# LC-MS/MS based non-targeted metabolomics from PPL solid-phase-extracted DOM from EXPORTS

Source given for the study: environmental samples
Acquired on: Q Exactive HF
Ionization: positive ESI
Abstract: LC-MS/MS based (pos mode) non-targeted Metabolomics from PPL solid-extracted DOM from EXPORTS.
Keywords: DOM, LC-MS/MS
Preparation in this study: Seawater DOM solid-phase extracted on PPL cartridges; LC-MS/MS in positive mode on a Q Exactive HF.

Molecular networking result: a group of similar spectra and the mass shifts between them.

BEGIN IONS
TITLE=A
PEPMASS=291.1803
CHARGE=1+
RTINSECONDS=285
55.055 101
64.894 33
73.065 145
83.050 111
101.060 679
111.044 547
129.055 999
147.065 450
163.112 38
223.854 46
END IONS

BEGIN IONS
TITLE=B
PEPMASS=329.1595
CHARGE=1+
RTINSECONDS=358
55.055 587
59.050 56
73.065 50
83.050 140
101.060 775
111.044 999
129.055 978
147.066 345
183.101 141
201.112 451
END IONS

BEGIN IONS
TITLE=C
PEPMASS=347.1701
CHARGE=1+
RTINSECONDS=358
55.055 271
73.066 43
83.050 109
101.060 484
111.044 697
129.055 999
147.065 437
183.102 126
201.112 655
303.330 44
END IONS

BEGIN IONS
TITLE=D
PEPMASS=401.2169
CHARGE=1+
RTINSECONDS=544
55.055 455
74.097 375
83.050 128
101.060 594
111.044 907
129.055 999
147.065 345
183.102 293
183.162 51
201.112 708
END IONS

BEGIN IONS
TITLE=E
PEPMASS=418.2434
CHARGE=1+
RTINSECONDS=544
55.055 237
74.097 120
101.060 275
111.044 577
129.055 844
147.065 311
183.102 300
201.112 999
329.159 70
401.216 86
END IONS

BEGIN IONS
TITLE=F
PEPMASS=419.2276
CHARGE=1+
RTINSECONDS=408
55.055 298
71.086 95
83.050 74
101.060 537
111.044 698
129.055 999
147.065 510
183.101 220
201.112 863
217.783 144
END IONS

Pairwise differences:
F - C: 72.057 (+C4H8O)
F - D: 18.011 (+H2O)
F - E: 0.984 (+O -HN)
F - A: 128.047 (+C6H8O3)
D - B: 72.057 (+C4H8O)

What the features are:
F: Formula C20H34O9, ion [M+H]+. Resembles (AA-BD)2 linear (O=C(O)CCCCC(=O)OCCCCOC(=O)CCCCC(=O)OCCCCO) but not peak for peak; possibly an isomer.
C: Likely formula C16H26O8 ([M+H]+, ion C16H27O8+).
D: Ion formula C20H33O8+; adduct and structure open.
E: Peaks explained: 201.112 C10H17O4+, 129.055 C6H9O3+. Ion formula C20H36NO8+; adduct and structure open.
A: Likely formula C14H26O6 ([M+H]+, ion C14H27O6+).
B: Ion formula C16H25O7+; adduct and structure open.
